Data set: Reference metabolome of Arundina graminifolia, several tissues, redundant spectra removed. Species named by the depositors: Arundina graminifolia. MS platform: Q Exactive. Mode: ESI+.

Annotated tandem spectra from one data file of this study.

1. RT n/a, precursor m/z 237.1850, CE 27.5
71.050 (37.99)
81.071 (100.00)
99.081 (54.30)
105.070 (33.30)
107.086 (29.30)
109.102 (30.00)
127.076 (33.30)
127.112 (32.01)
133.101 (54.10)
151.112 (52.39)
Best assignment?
Ion formula C15H25O2+; adduct and structure open. Confidence 1.00.
Assigned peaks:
  71.050 C4H7O+ loss of C11H18O
  81.071 C6H9+ loss of C9H16O2
  99.081 C6H11O+ loss of C9H14O
  105.070 C8H9+ loss of C7H16O2
  107.086 C8H11+ loss of C7H14O2
  109.102 C8H13+ loss of C7H12O2
  127.076 C7H11O2+ loss of C8H14
  127.112 C8H15O+ loss of C7H10O
  133.101 C10H13+ loss of C5H12O2
  151.112 C10H15O+ loss of C5H10O

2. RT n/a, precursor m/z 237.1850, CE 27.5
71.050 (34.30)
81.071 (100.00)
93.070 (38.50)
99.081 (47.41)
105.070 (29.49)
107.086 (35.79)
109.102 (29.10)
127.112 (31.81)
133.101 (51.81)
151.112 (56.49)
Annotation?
Ion formula C15H25O2+; adduct and structure open. Confidence 1.00.
Assigned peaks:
  71.050 C4H7O+ loss of C11H18O
  81.071 C6H9+ loss of C9H16O2
  93.070 C7H9+ loss of C8H16O2
  99.081 C6H11O+ loss of C9H14O
  105.070 C8H9+ loss of C7H16O2
  107.086 C8H11+ loss of C7H14O2
  109.102 C8H13+ loss of C7H12O2
  127.112 C8H15O+ loss of C7H10O
  133.101 C10H13+ loss of C5H12O2
  151.112 C10H15O+ loss of C5H10O

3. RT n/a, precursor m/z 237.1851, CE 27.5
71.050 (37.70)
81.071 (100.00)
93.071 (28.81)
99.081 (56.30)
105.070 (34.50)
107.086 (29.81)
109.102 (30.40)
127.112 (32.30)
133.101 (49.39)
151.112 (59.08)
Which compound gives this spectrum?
Ion formula C15H25O2+; adduct and structure open. Confidence 1.00.
Assigned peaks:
  71.050 C4H7O+ loss of C11H18O
  81.071 C6H9+ loss of C9H16O2
  93.071 C7H9+ loss of C8H16O2
  99.081 C6H11O+ loss of C9H14O
  105.070 C8H9+ loss of C7H16O2
  107.086 C8H11+ loss of C7H14O2
  109.102 C8H13+ loss of C7H12O2
  127.112 C8H15O+ loss of C7H10O
  133.101 C10H13+ loss of C5H12O2
  151.112 C10H15O+ loss of C5H10O

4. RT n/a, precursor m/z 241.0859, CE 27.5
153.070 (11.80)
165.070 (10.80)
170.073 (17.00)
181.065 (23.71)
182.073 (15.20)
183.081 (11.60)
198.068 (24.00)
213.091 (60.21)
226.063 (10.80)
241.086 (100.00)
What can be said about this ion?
Ion formula C15H13O3+; adduct and structure open. Confidence 1.00.
Assigned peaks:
  153.070 C12H9+ loss of C3H4O3
  165.070 C13H9+ loss of C2H4O3
  170.073 C12H10O+•
  181.065 C13H9O+ loss of C2H4O2
  182.073 C13H10O+•
  183.081 C13H11O+ loss of C2H2O2
  198.068 C13H10O2+•
  213.091 C14H13O2+ loss of CO
  226.063 C14H10O3+•
  241.086 C15H13O3+ precursor

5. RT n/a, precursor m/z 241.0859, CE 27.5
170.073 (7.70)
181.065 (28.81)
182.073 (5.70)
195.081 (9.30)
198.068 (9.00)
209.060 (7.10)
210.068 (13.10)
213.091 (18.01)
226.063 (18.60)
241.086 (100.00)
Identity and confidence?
Ion C15H13O3+, likely [M+H]+ of C15H12O3; structure open. Confidence 0.83.
Chance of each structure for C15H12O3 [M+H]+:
  0.16 Plicatol B, COc1cc(O)cc2ccc3cccc(O)c3c12
  0.03 flavanthrinin, COc1cc(O)cc2ccc3cc(O)ccc3c12
  0.81 other
Assigned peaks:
  170.073 C12H10O+•
  181.065 C13H9O+ loss of C2H4O2
  182.073 C13H10O+•
  195.081 C14H11O+ loss of CH2O2
  198.068 C13H10O2+•
  209.060 C14H9O2+ loss of CH4O
  210.068 C14H10O2+•
  213.091 C14H13O2+ loss of CO
  226.063 C14H10O3+•
  241.086 C15H13O3+ precursor

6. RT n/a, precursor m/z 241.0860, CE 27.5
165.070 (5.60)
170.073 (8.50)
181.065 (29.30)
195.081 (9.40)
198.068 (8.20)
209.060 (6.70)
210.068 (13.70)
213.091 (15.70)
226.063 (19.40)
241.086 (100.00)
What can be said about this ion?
Ion C15H13O3+, likely [M+H]+ of C15H12O3; structure open. Confidence 0.83.
Chance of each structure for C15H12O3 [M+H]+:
  0.16 Plicatol B, COc1cc(O)cc2ccc3cccc(O)c3c12
  0.03 flavanthrinin, COc1cc(O)cc2ccc3cc(O)ccc3c12
  0.81 other
Assigned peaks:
  165.070 C13H9+ loss of C2H4O3
  170.073 C12H10O+•
  181.065 C13H9O+ loss of C2H4O2
  195.081 C14H11O+ loss of CH2O2
  198.068 C13H10O2+•
  209.060 C14H9O2+ loss of CH4O
  210.068 C14H10O2+•
  213.091 C14H13O2+ loss of CO
  226.063 C14H10O3+•
  241.086 C15H13O3+ precursor

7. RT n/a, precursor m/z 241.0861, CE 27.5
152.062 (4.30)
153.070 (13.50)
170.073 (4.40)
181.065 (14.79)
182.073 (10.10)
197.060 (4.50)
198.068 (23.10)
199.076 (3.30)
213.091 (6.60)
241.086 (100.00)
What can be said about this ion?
Ion formula C15H13O3+; adduct and structure open. Confidence 1.00.
Chance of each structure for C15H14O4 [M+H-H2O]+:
  0.27 Isorhapontigenin, COc1cc(C=Cc2cc(O)cc(O)c2)ccc1O
  0.11 Rhapontigenin, COc1ccc(C=Cc2cc(O)cc(O)c2)cc1O
  0.07 COC1=CC(=O)CC12CCc1cccc(O)c1C2=O
  0.04 COC1=CC(=O)CC2C=Cc3cccc(O)c3C12O
  0.03 Plicatol C, COc1cc(O)cc2c1-c1c(O)cccc1C(O)C2
  0.48 other
Assigned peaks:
  152.062 C12H8+•
  153.070 C12H9+ loss of C3H4O3
  170.073 C12H10O+•
  181.065 C13H9O+ loss of C2H4O2
  182.073 C13H10O+•
  197.060 C13H9O2+ loss of C2H4O
  198.068 C13H10O2+•
  199.076 C13H11O2+ loss of C2H2O
  213.091 C14H13O2+ loss of CO
  241.086 C15H13O3+ precursor

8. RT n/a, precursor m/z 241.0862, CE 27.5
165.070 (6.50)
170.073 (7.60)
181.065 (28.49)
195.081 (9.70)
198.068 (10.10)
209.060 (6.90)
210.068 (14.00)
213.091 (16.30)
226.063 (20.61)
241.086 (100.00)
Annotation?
Ion C15H13O3+, likely [M+H]+ of C15H12O3; structure open. Confidence 0.83.
Chance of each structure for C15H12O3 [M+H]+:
  0.16 Plicatol B, COc1cc(O)cc2ccc3cccc(O)c3c12
  0.03 flavanthrinin, COc1cc(O)cc2ccc3cc(O)ccc3c12
  0.81 other
Assigned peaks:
  165.070 C13H9+ loss of C2H4O3
  170.073 C12H10O+•
  181.065 C13H9O+ loss of C2H4O2
  195.081 C14H11O+ loss of CH2O2
  198.068 C13H10O2+•
  209.060 C14H9O2+ loss of CH4O
  210.068 C14H10O2+•
  213.091 C14H13O2+ loss of CO
  226.063 C14H10O3+•
  241.086 C15H13O3+ precursor

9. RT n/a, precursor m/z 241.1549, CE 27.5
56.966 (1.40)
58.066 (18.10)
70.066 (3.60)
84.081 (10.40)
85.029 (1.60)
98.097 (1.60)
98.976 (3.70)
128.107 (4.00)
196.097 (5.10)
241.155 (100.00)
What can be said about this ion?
Ion formula C12H21N2O3+; adduct and structure open. Likely class: Carboxylic acids and derivatives. Confidence 1.00.
Chance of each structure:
  0.30 N,N-dimethyl-prolyl-proline, C[N+]1(C)CCCC1C(=O)N1CCCC1C(=O)O as [M]+
  0.03 CN(C)CCC=CC(=O)N1CCCC1C(=O)O as [M+H]+ (in silico)
  0.67 other
Assigned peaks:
  58.066 C3H8N+ loss of C9H13NO3
  70.066 C4H8N+ loss of C8H13NO3
  84.081 C5H10N+ loss of C7H11NO3
  85.029 C4H5O2+ loss of C8H16N2O
  98.097 C6H12N+ loss of C6H9NO3
  128.107 C7H14NO+ loss of C5H7NO2
  196.097 C10H14NO3+ loss of C2H7N
  241.155 C12H21N2O3+ precursor

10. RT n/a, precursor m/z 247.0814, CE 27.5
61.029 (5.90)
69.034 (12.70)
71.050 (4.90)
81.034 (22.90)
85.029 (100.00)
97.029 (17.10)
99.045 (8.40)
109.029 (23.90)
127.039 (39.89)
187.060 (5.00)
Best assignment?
Ion formula C10H15O7+; adduct and structure open. Confidence 1.00.
Chance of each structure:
  0.09 CC(=O)OC1C2COC(O2)C(OC(C)=O)C1O as [M+H]+
  0.05 cellulose acetate, CC(=O)OCC1OC(O)C(OC(C)=O)C(O)C1O as [M+H-H2O]+
  0.04 CC(=O)OC1C2OCC(O2)C(O)C1OC(C)=O as [M+H]+
  0.04 CC(=O)OCC1OC(O)(COC(C)=O)C(O)C1O as [M+H-H2O]+
  0.78 other
Assigned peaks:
  61.029 C2H5O2+ loss of C8H10O5
  69.034 C4H5O+ loss of C6H10O6
  71.050 C4H7O+ loss of C6H8O6
  81.034 C5H5O+ loss of C5H10O6
  85.029 C4H5O2+ loss of C6H10O5
  97.029 C5H5O2+ loss of C5H10O5
  99.045 C5H7O2+ loss of C5H8O5
  109.029 C6H5O2+ loss of C4H10O5
  127.039 C6H7O3+ loss of C4H8O4
  187.060 C8H11O5+ loss of C2H4O2

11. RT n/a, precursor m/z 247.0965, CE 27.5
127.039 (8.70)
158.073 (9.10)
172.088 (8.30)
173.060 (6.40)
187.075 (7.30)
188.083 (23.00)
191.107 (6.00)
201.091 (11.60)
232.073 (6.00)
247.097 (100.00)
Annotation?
Ion formula C14H15O4+; adduct and structure open. Confidence 1.00.
Assigned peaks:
  127.039 C6H7O3+ loss of C8H8O
  158.073 C11H10O+•
  172.088 C12H12O+•
  173.060 C11H9O2+ loss of C3H6O2
  187.075 C12H11O2+ loss of C2H4O2
  188.083 C12H12O2+•
  191.107 C12H15O2+ loss of C2O2
  201.091 C13H13O2+ loss of CH2O2
  232.073 C13H12O4+•
  247.097 C14H15O4+ precursor

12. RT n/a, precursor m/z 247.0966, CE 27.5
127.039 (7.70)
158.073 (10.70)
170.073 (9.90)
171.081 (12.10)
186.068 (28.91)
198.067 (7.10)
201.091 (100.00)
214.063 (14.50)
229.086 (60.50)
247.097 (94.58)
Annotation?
Ion C14H15O4+, likely [M+H]+ of C14H14O4; structure open. Confidence 0.91.
Chance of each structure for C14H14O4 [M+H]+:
  0.11 Torachrysone, COc1cc(O)c2c(O)c(C(C)=O)c(C)cc2c1
  0.09 COc1cc(OC)c2c(O)c(C(C)=O)ccc2c1 (in silico)
  0.05 1-(1-hydroxy-3,8-dimethoxynaphthalen-2-yl)ethanone, COc1cc2cccc(OC)c2c(O)c1C(C)=O
  0.75 other
Assigned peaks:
  127.039 C6H7O3+ loss of C8H8O
  158.073 C11H10O+•
  171.081 C12H11O+ loss of C2H4O3
  186.068 C12H10O2+•
  201.091 C13H13O2+ loss of CH2O2
  214.063 C13H10O3+•
  229.086 C14H13O3+ loss of H2O
  247.097 C14H15O4+ precursor

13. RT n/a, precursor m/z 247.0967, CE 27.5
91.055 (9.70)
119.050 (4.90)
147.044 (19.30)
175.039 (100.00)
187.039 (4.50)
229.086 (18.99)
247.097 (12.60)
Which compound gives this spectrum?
Ion C14H15O4+, likely [M+H]+ of C14H14O4; structure open. Confidence 0.98.
Chance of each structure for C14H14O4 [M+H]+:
  0.28 CC1(C)Oc2ccc3ccc(=O)oc3c2CC1O
  0.14 columbianetin, CC(C)(O)C1Cc2c(ccc3ccc(=O)oc23)O1
  0.11 CC1(CO)CCc2c(ccc3ccc(=O)oc23)O1
  0.08 CC(CO)C1Cc2c(ccc3ccc(=O)oc23)O1 (in silico)
  0.03 CC1(C)OC1Cc1c(O)ccc2ccc(=O)oc12
  0.36 other
Assigned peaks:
  91.055 C7H7+ loss of C7H8O4
  119.050 C8H7O+ loss of C6H8O3
  147.044 C9H7O2+ loss of C5H8O2
  175.039 C10H7O3+ loss of C4H8O
  187.039 C11H7O3+ loss of C3H8O
  229.086 C14H13O3+ loss of H2O
  247.097 C14H15O4+ precursor

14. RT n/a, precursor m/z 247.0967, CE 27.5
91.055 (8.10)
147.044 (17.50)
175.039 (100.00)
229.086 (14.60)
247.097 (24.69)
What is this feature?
Ion C14H15O4+, likely [M+H]+ of C14H14O4; structure open. Confidence 0.99.
Chance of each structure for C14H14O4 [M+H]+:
  0.28 CC1(C)Oc2ccc3ccc(=O)oc3c2CC1O
  0.14 columbianetin, CC(C)(O)C1Cc2c(ccc3ccc(=O)oc23)O1
  0.11 CC1(CO)CCc2c(ccc3ccc(=O)oc23)O1
  0.08 CC(CO)C1Cc2c(ccc3ccc(=O)oc23)O1 (in silico)
  0.03 CC1(C)OC1Cc1c(O)ccc2ccc(=O)oc12
  0.36 other
Assigned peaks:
  91.055 C7H7+ loss of C7H8O4
  147.044 C9H7O2+ loss of C5H8O2
  175.039 C10H7O3+ loss of C4H8O
  229.086 C14H13O3+ loss of H2O
  247.097 C14H15O4+ precursor

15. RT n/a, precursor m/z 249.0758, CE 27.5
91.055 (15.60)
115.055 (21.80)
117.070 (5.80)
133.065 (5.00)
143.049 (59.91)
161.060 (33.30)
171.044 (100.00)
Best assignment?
Ion C13H13O5+, likely [M+H]+ of C13H12O5; structure open. Confidence 0.94.
Assigned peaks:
  91.055 C7H7+ loss of C6H6O5
  115.055 C9H7+ loss of C4H6O5
  117.070 C9H9+ loss of C4H4O5
  133.065 C9H9O+ loss of C4H4O4
  143.049 C10H7O+ loss of C3H6O4
  161.060 C10H9O2+ loss of C3H4O3
  171.044 C11H7O2+ loss of C2H6O3

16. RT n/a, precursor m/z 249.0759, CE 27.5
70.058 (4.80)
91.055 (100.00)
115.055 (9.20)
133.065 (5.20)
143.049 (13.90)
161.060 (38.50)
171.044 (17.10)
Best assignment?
Ion C13H13O5+, likely [M+H]+ of C13H12O5; structure open. Confidence 0.72.
Assigned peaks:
  91.055 C7H7+ loss of C6H6O5
  115.055 C9H7+ loss of C4H6O5
  133.065 C9H9O+ loss of C4H4O4
  143.049 C10H7O+ loss of C3H6O4
  161.060 C10H9O2+ loss of C3H4O3
  171.044 C11H7O2+ loss of C2H6O3

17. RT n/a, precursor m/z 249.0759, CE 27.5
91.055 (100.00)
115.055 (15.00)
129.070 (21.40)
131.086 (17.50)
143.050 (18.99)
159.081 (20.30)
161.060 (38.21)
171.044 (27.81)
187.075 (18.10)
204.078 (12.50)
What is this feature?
Ion C13H13O5+, likely [M+H]+ of C13H12O5; structure open. Confidence 0.72.
Assigned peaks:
  91.055 C7H7+ loss of C6H6O5
  115.055 C9H7+ loss of C4H6O5
  129.070 C10H9+ loss of C3H4O5
  131.086 C10H11+ loss of C3H2O5
  143.050 C10H7O+ loss of C3H6O4
  159.081 C11H11O+ loss of C2H2O4
  161.060 C10H9O2+ loss of C3H4O3
  171.044 C11H7O2+ loss of C2H6O3
  187.075 C12H11O2+ loss of CH2O3
  204.078 C12H12O3+•

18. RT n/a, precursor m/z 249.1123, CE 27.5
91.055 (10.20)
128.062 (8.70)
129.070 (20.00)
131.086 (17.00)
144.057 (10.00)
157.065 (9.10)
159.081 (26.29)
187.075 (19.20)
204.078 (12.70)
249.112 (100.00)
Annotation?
Ion formula C14H17O4+; adduct and structure open. Confidence 1.00.
Assigned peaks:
  91.055 C7H7+ loss of C7H10O4
  128.062 C10H8+•
  129.070 C10H9+ loss of C4H8O4
  131.086 C10H11+ loss of C4H6O4
  144.057 C10H8O+•
  157.065 C11H9O+ loss of C3H8O3
  159.081 C11H11O+ loss of C3H6O3
  187.075 C12H11O2+ loss of C2H6O2
  204.078 C12H12O3+•
  249.112 C14H17O4+ precursor

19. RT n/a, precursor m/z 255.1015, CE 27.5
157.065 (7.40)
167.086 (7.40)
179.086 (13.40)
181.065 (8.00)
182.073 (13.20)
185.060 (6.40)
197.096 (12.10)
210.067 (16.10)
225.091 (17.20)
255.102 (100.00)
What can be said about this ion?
Ion formula C16H15O3+; adduct and structure open. Confidence 1.00.
Assigned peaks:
  157.065 C11H9O+ loss of C5H6O2
  167.086 C13H11+ loss of C3H4O3
  179.086 C14H11+ loss of C2H4O3
  181.065 C13H9O+ loss of C3H6O2
  182.073 C13H10O+•
  185.060 C12H9O2+ loss of C4H6O
  197.096 C14H13O+ loss of C2H2O2
  210.067 C14H10O2+•
  225.091 C15H13O2+ loss of CH2O
  255.102 C16H15O3+ precursor

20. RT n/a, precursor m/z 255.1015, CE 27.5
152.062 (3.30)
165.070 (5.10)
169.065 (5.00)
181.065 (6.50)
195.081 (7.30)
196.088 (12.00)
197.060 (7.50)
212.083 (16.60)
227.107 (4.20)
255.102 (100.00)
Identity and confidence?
Ion formula C16H15O3+; adduct and structure open. Confidence 1.00.
Assigned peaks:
  152.062 C12H8+•
  165.070 C13H9+ loss of C3H6O3
  169.065 C12H9O+ loss of C4H6O2
  181.065 C13H9O+ loss of C3H6O2
  195.081 C14H11O+ loss of C2H4O2
  196.088 C14H12O+•
  197.060 C13H9O2+ loss of C3H6O
  212.083 C14H12O2+•
  227.107 C15H15O2+ loss of CO
  255.102 C16H15O3+ precursor

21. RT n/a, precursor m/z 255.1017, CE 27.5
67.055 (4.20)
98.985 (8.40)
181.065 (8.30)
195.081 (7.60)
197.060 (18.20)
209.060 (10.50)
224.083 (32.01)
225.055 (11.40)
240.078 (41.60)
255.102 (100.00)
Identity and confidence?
Ion formula C16H15O3+; adduct and structure open. Confidence 1.00.
Assigned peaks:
  67.055 C5H7+ loss of C11H8O3
  181.065 C13H9O+ loss of C3H6O2
  195.081 C14H11O+ loss of C2H4O2
  197.060 C13H9O2+ loss of C3H6O
  209.060 C14H9O2+ loss of C2H6O
  224.083 C15H12O2+•
  225.055 C14H9O3+ loss of C2H6
  240.078 C15H12O3+•
  255.102 C16H15O3+ precursor

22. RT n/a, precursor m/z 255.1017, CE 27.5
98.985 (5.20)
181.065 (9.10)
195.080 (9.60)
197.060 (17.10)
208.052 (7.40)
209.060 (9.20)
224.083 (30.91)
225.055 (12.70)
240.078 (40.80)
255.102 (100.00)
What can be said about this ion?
Ion formula C16H15O3+; adduct and structure open. Likely class: Phenanthrenes and derivatives. Confidence 1.00.
Assigned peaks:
  181.065 C13H9O+ loss of C3H6O2
  195.080 C14H11O+ loss of C2H4O2
  197.060 C13H9O2+ loss of C3H6O
  208.052 C14H8O2+•
  209.060 C14H9O2+ loss of C2H6O
  224.083 C15H12O2+•
  225.055 C14H9O3+ loss of C2H6
  240.078 C15H12O3+•
  255.102 C16H15O3+ precursor

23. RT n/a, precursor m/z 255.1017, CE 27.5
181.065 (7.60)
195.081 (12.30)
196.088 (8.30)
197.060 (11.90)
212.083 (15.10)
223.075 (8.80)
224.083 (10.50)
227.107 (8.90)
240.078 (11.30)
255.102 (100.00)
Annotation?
Ion formula C16H15O3+; adduct and structure open. Likely class: Phenanthrenes and derivatives. Confidence 1.00.
Assigned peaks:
  181.065 C13H9O+ loss of C3H6O2
  195.081 C14H11O+ loss of C2H4O2
  196.088 C14H12O+•
  197.060 C13H9O2+ loss of C3H6O
  212.083 C14H12O2+•
  223.075 C15H11O2+ loss of CH4O
  224.083 C15H12O2+•
  227.107 C15H15O2+ loss of CO
  240.078 C15H12O3+•
  255.102 C16H15O3+ precursor

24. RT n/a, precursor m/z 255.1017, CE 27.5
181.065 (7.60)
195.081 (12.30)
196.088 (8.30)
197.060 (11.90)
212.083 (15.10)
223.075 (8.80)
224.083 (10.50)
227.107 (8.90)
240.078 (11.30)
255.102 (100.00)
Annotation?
Ion formula C16H15O3+; adduct and structure open. Likely class: Phenanthrenes and derivatives. Confidence 1.00.
Assigned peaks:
  181.065 C13H9O+ loss of C3H6O2
  195.081 C14H11O+ loss of C2H4O2
  196.088 C14H12O+•
  197.060 C13H9O2+ loss of C3H6O
  212.083 C14H12O2+•
  223.075 C15H11O2+ loss of CH4O
  224.083 C15H12O2+•
  227.107 C15H15O2+ loss of CO
  240.078 C15H12O3+•
  255.102 C16H15O3+ precursor

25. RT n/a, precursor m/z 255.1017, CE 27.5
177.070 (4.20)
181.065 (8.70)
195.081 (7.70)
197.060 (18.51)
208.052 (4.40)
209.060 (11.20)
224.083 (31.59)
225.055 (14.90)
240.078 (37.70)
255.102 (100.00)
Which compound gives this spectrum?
Ion formula C16H15O3+; adduct and structure open. Likely class: Phenanthrenes and derivatives. Confidence 1.00.
Assigned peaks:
  177.070 C14H9+ loss of C2H6O3
  181.065 C13H9O+ loss of C3H6O2
  195.081 C14H11O+ loss of C2H4O2
  197.060 C13H9O2+ loss of C3H6O
  208.052 C14H8O2+•
  209.060 C14H9O2+ loss of C2H6O
  224.083 C15H12O2+•
  225.055 C14H9O3+ loss of C2H6
  240.078 C15H12O3+•
  255.102 C16H15O3+ precursor

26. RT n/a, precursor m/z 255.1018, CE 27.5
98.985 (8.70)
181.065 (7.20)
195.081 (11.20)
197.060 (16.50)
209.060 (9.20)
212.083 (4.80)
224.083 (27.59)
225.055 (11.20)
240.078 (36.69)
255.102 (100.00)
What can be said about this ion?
Ion formula C16H15O3+; adduct and structure open. Confidence 1.00.
Assigned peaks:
  181.065 C13H9O+ loss of C3H6O2
  195.081 C14H11O+ loss of C2H4O2
  197.060 C13H9O2+ loss of C3H6O
  209.060 C14H9O2+ loss of C2H6O
  212.083 C14H12O2+•
  224.083 C15H12O2+•
  225.055 C14H9O3+ loss of C2H6
  240.078 C15H12O3+•
  255.102 C16H15O3+ precursor

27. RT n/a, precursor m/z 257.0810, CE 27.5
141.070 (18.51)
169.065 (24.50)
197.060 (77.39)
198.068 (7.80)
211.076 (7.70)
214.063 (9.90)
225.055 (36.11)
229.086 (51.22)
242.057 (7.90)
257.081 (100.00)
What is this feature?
Ion formula C15H13O4+; adduct and structure open. Confidence 1.00.
Assigned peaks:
  141.070 C11H9+ loss of C4H4O4
  169.065 C12H9O+ loss of C3H4O3
  197.060 C13H9O2+ loss of C2H4O2
  198.068 C13H10O2+•
  211.076 C14H11O2+ loss of CH2O2
  214.063 C13H10O3+•
  225.055 C14H9O3+ loss of CH4O
  229.086 C14H13O3+ loss of CO
  242.057 C14H10O4+•
  257.081 C15H13O4+ precursor

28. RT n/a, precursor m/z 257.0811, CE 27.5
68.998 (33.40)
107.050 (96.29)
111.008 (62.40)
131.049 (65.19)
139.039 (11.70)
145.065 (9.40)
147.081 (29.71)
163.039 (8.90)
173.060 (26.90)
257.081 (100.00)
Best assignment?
Ion C15H13O4+, likely [M+H]+ of C15H12O4; structure open. Confidence 0.85.
Chance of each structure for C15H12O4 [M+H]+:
  0.11 O=c1cc(O)cc(C=CC=Cc2ccc(O)cc2)o1 (in silico)
  0.89 other
Assigned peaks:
  68.998 C3HO2+ loss of C12H12O2
  107.050 C7H7O+ loss of C8H6O3
  111.008 C5H3O3+ loss of C10H10O
  131.049 C9H7O+ loss of C6H6O3
  139.039 C7H7O3+ loss of C8H6O
  145.065 C10H9O+ loss of C5H4O3
  163.039 C9H7O3+ loss of C6H6O
  173.060 C11H9O2+ loss of C4H4O2
  257.081 C15H13O4+ precursor

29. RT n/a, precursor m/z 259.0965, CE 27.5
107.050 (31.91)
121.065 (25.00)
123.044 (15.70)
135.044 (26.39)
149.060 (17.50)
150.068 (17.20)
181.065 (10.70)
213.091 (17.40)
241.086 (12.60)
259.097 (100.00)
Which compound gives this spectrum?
Ion C15H15O4+, likely [M+H]+ of C15H14O4; structure open. Confidence 0.97.
Chance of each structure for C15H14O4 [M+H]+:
  0.13 COc1cc(O)cc(C=Cc2cccc(O)c2O)c1
  0.87 other
Assigned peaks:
  107.050 C7H7O+ loss of C8H8O3
  121.065 C8H9O+ loss of C7H6O3
  123.044 C7H7O2+ loss of C8H8O2
  135.044 C8H7O2+ loss of C7H8O2
  149.060 C9H9O2+ loss of C6H6O2
  150.068 C9H10O2+•
  181.065 C13H9O+ loss of C2H6O3
  213.091 C14H13O2+ loss of CH2O2
  241.086 C15H13O3+ loss of H2O
  259.097 C15H15O4+ precursor

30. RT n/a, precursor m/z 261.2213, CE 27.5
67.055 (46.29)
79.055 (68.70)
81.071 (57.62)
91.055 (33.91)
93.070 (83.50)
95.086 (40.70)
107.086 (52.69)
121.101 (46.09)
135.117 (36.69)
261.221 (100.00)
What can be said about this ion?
Ion formula C18H29O+; adduct and structure open. Confidence 1.00.
Assigned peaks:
  67.055 C5H7+ loss of C13H22O
  79.055 C6H7+ loss of C12H22O
  81.071 C6H9+ loss of C12H20O
  91.055 C7H7+ loss of C11H22O
  93.070 C7H9+ loss of C11H20O
  95.086 C7H11+ loss of C11H18O
  107.086 C8H11+ loss of C10H18O
  121.101 C9H13+ loss of C9H16O
  135.117 C10H15+ loss of C8H14O
  261.221 C18H29O+ precursor

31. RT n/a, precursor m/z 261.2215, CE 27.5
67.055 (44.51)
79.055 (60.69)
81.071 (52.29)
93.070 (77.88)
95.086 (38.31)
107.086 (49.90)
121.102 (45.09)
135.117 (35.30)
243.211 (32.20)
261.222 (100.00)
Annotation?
Ion formula C18H29O+; adduct and structure open. Confidence 1.00.
Assigned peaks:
  67.055 C5H7+ loss of C13H22O
  79.055 C6H7+ loss of C12H22O
  81.071 C6H9+ loss of C12H20O
  93.070 C7H9+ loss of C11H20O
  95.086 C7H11+ loss of C11H18O
  107.086 C8H11+ loss of C10H18O
  121.102 C9H13+ loss of C9H16O
  135.117 C10H15+ loss of C8H14O
  243.211 C18H27+ loss of H2O
  261.222 C18H29O+ precursor

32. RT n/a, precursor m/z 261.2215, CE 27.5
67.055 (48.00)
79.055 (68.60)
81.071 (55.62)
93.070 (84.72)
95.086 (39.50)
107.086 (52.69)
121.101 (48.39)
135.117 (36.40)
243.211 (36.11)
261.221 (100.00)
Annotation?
Ion formula C18H29O+; adduct and structure open. Confidence 1.00.
Assigned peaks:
  67.055 C5H7+ loss of C13H22O
  79.055 C6H7+ loss of C12H22O
  81.071 C6H9+ loss of C12H20O
  93.070 C7H9+ loss of C11H20O
  95.086 C7H11+ loss of C11H18O
  107.086 C8H11+ loss of C10H18O
  121.101 C9H13+ loss of C9H16O
  135.117 C10H15+ loss of C8H14O
  243.211 C18H27+ loss of H2O
  261.221 C18H29O+ precursor

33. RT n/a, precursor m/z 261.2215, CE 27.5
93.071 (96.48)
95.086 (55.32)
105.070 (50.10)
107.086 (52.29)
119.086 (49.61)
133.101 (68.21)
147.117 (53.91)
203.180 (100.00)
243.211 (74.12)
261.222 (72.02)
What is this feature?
Ion formula C18H29O+; adduct and structure open. Confidence 1.00.
Assigned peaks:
  93.071 C7H9+ loss of C11H20O
  95.086 C7H11+ loss of C11H18O
  105.070 C8H9+ loss of C10H20O
  107.086 C8H11+ loss of C10H18O
  119.086 C9H11+ loss of C9H18O
  133.101 C10H13+ loss of C8H16O
  147.117 C11H15+ loss of C7H14O
  203.180 C15H23+ loss of C3H6O
  243.211 C18H27+ loss of H2O
  261.222 C18H29O+ precursor

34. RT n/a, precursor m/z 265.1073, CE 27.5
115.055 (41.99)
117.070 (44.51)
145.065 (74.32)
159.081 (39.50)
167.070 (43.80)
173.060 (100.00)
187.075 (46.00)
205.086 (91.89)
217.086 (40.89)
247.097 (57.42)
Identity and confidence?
Ion formula C14H17O5+; adduct and structure open. Confidence 1.00.
Chance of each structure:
  0.49 COc1cc(C2OCC3C(O)OCC23)cc(OC)c1O as [M+H-H2O]+
  0.06 COC(=O)C=CC=Cc1cc(OC)c(O)c(OC)c1 as [M+H]+
  0.45 other
Assigned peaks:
  115.055 C9H7+ loss of C5H10O5
  117.070 C9H9+ loss of C5H8O5
  145.065 C10H9O+ loss of C4H8O4
  159.081 C11H11O+ loss of C3H6O4
  167.070 C9H11O3+ loss of C5H6O2
  173.060 C11H9O2+ loss of C3H8O3
  187.075 C12H11O2+ loss of C2H6O3
  205.086 C12H13O3+ loss of C2H4O2
  217.086 C13H13O3+ loss of CH4O2
  247.097 C14H15O4+ loss of H2O

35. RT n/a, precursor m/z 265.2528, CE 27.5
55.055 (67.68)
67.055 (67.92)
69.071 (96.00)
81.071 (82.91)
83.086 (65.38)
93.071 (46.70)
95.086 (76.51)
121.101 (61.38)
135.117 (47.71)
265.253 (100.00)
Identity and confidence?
Ion C18H33O+, likely [M+H-H2O]+ of C18H34O2; structure open. Confidence 0.93.
Assigned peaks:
  55.055 C4H7+
  67.055 C5H7+ loss of C13H26O
  69.071 C5H9+ loss of C13H24O
  81.071 C6H9+ loss of C12H24O
  83.086 C6H11+ loss of C12H22O
  93.071 C7H9+ loss of C11H24O
  95.086 C7H11+ loss of C11H22O
  121.101 C9H13+ loss of C9H20O
  135.117 C10H15+ loss of C8H18O
  265.253 C18H33O+ precursor

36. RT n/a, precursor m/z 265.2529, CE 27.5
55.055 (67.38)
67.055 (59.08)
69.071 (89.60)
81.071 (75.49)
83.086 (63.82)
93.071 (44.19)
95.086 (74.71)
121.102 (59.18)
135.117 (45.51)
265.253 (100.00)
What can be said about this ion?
Ion C18H33O+, likely [M+H-H2O]+ of C18H34O2; structure open. Confidence 0.93.
Assigned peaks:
  55.055 C4H7+
  67.055 C5H7+ loss of C13H26O
  69.071 C5H9+ loss of C13H24O
  81.071 C6H9+ loss of C12H24O
  83.086 C6H11+ loss of C12H22O
  93.071 C7H9+ loss of C11H24O
  95.086 C7H11+ loss of C11H22O
  121.102 C9H13+ loss of C9H20O
  135.117 C10H15+ loss of C8H18O
  265.253 C18H33O+ precursor

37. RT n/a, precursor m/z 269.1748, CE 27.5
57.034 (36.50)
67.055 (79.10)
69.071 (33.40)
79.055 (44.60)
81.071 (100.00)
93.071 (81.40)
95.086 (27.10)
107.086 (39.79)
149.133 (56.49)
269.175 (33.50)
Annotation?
Ion formula C15H25O4+; adduct and structure open. Confidence 1.00.
Assigned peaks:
  57.034 C3H5O+
  67.055 C5H7+
  69.071 C5H9+
  79.055 C6H7+ loss of C9H18O4
  81.071 C6H9+ loss of C9H16O4
  93.071 C7H9+ loss of C8H16O4
  95.086 C7H11+ loss of C8H14O4
  107.086 C8H11+ loss of C7H14O4
  149.133 C11H17+ loss of C4H8O4
  269.175 C15H25O4+ precursor

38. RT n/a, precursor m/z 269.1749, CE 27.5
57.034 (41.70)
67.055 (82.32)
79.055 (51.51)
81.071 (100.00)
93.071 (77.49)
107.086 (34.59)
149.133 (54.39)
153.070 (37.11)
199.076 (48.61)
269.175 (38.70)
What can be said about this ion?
Ion formula C15H25O4+; adduct and structure open. Confidence 1.00.
Assigned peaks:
  57.034 C3H5O+
  67.055 C5H7+
  79.055 C6H7+ loss of C9H18O4
  81.071 C6H9+ loss of C9H16O4
  93.071 C7H9+ loss of C8H16O4
  107.086 C8H11+ loss of C7H14O4
  149.133 C11H17+ loss of C4H8O4
  153.070 C12H9+ loss of C3H16O4
  269.175 C15H25O4+ precursor
